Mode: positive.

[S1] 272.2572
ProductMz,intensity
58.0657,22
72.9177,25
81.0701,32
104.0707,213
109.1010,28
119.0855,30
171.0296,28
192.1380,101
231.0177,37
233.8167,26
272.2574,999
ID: C16H34NO2+; most likely C16H33NO2 as [M+H]+. No structure assigned. Likely class: Carboxylic acids and derivatives. Estimated probability 0.95. Retention 506 s.
Peaks:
  58.0657 C3H8N+
  81.0701 C6H9+
  104.0707 C4H10NO2+
  109.1010 C8H13+
  119.0855 C9H11+
  272.2574 precursor
Ranked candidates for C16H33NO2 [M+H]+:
  30% 2-(Dodecyldimethylammonio)acetate, CCCCCCCCCCCC[N+](C)(C)CC(=O)[O-]
  70% something else

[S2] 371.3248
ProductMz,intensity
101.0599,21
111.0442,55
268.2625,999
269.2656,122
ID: Composition C21H43N2O3+; not identified further. Estimated probability 1.00. Retention 519 s.
Peaks:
  111.0442 C6H7O2+
  268.2625 C17H34NO+

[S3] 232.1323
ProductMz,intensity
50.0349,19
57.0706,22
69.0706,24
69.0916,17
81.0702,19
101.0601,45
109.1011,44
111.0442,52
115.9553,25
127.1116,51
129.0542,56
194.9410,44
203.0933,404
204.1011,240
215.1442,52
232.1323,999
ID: C14H18NO2+; most likely C14H17NO2 as [M+H]+. No structure assigned. Estimated probability 0.97. Retention 552 s.
Peaks:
  57.0706 C4H9+
  69.0706 C5H9+
  81.0702 C6H9+
  101.0601 C5H9O2+
  109.1011 C8H13+
  111.0442 C6H7O2+
  127.1116 C8H15O+
  203.0933 C12H13NO2+•
  204.1011 C12H14NO2+ (loss of C2H4)
  232.1323 precursor
Ranked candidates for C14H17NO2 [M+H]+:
  29% 7-Diethylamino-4-methylcoumarin, CCN(CC)c1ccc2c(C)cc(=O)oc2c1
  71% something else

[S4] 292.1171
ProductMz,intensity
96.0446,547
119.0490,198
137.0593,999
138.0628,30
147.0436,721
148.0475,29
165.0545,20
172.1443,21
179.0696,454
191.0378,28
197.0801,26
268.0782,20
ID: Tentative composition C15H18NO5+. Estimated probability 0.57. Retention 97 s.
Peaks:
  96.0446 C5H6NO+
  119.0490 C8H7O+
  137.0593 C8H9O2+
  147.0436 C9H7O2+
  179.0696 C10H11O3+

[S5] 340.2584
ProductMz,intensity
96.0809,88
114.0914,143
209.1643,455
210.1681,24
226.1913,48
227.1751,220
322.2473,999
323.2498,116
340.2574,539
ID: Composition C18H34N3O3+; not identified further. Likely class: Lactams. Estimated probability 1.00. Retention 438 s.
Peaks:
  96.0809 C6H10N+
  114.0914 C6H12NO+
  209.1643 C12H21N2O+
  226.1913 C12H24N3O+
  227.1751 C12H23N2O2+
  322.2473 C18H32N3O2+ (loss of H2O)
  340.2574 precursor

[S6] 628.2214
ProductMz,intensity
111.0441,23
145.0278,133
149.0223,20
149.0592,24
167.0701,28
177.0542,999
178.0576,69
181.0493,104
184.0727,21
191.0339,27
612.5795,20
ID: C28H38NO15+; most likely C28H34O15 as [M+NH4]+. No structure assigned. Estimated probability 0.94. Retention 485 s.
Peaks:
  145.0278 C9H5O2+
  177.0542 C10H9O3+
  181.0493 C9H9O4+

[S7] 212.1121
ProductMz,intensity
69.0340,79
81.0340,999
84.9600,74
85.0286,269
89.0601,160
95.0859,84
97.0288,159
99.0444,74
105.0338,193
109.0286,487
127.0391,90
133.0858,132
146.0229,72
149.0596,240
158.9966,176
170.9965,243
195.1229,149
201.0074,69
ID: C7H18NO6+; most likely C7H14O6 as [M+NH4]+. No structure assigned. Estimated probability 0.98. Retention 93 s.
Peaks:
  69.0340 C4H5O+
  81.0340 C5H5O+
  85.0286 C4H5O2+
  89.0601 C4H9O2+
  97.0288 C5H5O2+
  99.0444 C5H7O2+
  105.0338 C7H5O+
  109.0286 C6H5O2+
  127.0391 C6H7O3+ (loss of CH11NO3)
  133.0858 C6H13O3+ (loss of CH5NO3)
Ranked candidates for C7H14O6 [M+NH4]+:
  14% Quebrachitol, COC1C(O)C(O)C(O)C(O)C1O
  5% Methyl beta-galactoside, COC1OC(CO)C(O)C(O)C1O
  81% something else

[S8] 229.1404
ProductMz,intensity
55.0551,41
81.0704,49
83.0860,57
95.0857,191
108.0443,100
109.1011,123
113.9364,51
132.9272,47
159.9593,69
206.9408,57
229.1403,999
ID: C10H22NaO4+; most likely C10H22O4 as [M+Na]+. No structure assigned. Likely class: Organooxygen compounds. This ion alone may not settle the call. Estimated probability 0.91. Retention 601 s.
Peaks:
  55.0551 C4H7+
  81.0704 C6H9+
  83.0860 C6H11+
  95.0857 C7H11+
  109.1011 C8H13+
  229.1403 precursor

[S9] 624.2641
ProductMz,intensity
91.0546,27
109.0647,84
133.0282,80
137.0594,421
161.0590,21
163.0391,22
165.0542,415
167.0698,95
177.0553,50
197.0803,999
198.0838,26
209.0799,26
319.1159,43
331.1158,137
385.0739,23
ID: C30H42NO13+; most likely C30H38O13 as [M+NH4]+. No structure assigned. Likely class: Dibenzylbutane lignans. Estimated probability 0.99. Retention 454 s.
Peaks:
  109.0647 C7H9O+
  133.0282 C8H5O2+
  137.0594 C8H9O2+
  165.0542 C9H9O3+
  167.0698 C9H11O3+
  177.0553 C10H9O3+
  197.0803 C10H13O4+
  319.1159 C17H19O6+
  331.1158 C18H19O6+

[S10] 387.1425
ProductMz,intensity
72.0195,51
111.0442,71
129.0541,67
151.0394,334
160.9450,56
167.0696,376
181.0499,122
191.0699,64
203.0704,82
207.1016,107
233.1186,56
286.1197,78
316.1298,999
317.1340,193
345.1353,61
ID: Composition C21H23O7+; not identified further. Estimated probability 0.98. Retention 470 s.
Peaks:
  111.0442 C6H7O2+
  129.0541 C6H9O3+
  151.0394 C8H7O3+
  167.0696 C9H11O3+
  181.0499 C9H9O4+
  191.0699 C11H11O3+
  203.0704 C12H11O3+
  207.1016 C12H15O3+
  233.1186 C14H17O3+
  316.1298 C18H20O5+•
  345.1353 C19H21O6+ (loss of C2H2O)

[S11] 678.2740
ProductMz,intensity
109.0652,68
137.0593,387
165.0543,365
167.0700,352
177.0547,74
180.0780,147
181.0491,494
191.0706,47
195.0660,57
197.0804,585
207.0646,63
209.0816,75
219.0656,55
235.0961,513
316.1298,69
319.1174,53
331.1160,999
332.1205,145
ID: C33H44NO14+; most likely C33H40O14 as [M+NH4]+. No structure assigned. Likely class: Furanoid lignans. Estimated probability 0.97. Retention 478 s.
Peaks:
  109.0652 C7H9O+
  137.0593 C8H9O2+
  165.0543 C9H9O3+
  167.0700 C9H11O3+
  177.0547 C10H9O3+
  180.0780 C10H12O3+•
  181.0491 C9H9O4+
  191.0706 C11H11O3+
  195.0660 C10H11O4+
  197.0804 C10H13O4+
  207.0646 C11H11O4+
  209.0816 C11H13O4+
  219.0656 C12H11O4+
  235.0961 C13H15O4+
  319.1174 C17H19O6+
  331.1160 C18H19O6+

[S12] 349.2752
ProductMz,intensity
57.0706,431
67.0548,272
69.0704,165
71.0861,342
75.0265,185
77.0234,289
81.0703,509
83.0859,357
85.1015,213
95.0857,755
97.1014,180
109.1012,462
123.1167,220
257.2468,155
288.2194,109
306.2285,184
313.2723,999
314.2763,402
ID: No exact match. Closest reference: MG 16:0 ([M+H]+ 331.2843), shifted by +17.9906 (+F -H). (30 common, 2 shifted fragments) Formula C19H37FO4, [M+H]+. Most simply a fluorinated form, position undetermined. The link is tentative. Retention 669 s.
Peaks:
  57.0706 C4H9+
  67.0548 C5H7+
  69.0704 C5H9+
  71.0861 C5H11+
  81.0703 C6H9+
  83.0859 C6H11+
  85.1015 C6H13+
  95.0857 C7H11+
  97.1014 C7H13+
  109.1012 C8H13+
  123.1167 C9H15+
  257.2468 C16H33O2+ (loss of C3H5FO2)
  313.2723 C19H37O3+ (loss of HFO)

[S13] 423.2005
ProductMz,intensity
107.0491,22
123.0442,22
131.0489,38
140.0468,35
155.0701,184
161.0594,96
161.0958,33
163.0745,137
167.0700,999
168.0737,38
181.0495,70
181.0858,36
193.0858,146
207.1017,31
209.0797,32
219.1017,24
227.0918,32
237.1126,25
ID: C22H31O8+; most likely C22H30O8 as [M+H]+. No structure assigned. Estimated probability 0.91. Retention 456 s.
Peaks:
  155.0701 C8H11O3+
  161.0594 C10H9O2+
  163.0745 C10H11O2+
  167.0700 C9H11O3+
  181.0495 C9H9O4+
  193.0858 C11H13O3+
Ranked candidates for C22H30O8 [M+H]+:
  38% 5,5'-Dimethoxysecoisolariciresinol, COc1cc(CC(CO)C(CO)Cc2cc(OC)c(O)c(OC)c2)cc(OC)c1O
  4% COc1cc(CC(O)C(O)CC(O)CCc2cc(OC)c(O)c(OC)c2)ccc1O
  58% something else

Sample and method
Listed for the study as a whole: Bacteria, Fungi
Acquired on: Q Exactive Plus
Study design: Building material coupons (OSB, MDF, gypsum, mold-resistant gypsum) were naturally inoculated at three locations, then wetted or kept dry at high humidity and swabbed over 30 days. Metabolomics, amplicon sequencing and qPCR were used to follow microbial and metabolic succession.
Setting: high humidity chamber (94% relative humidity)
Material: building material coupon swab
Study: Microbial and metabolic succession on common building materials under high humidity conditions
Keywords: metabolomics, built environment
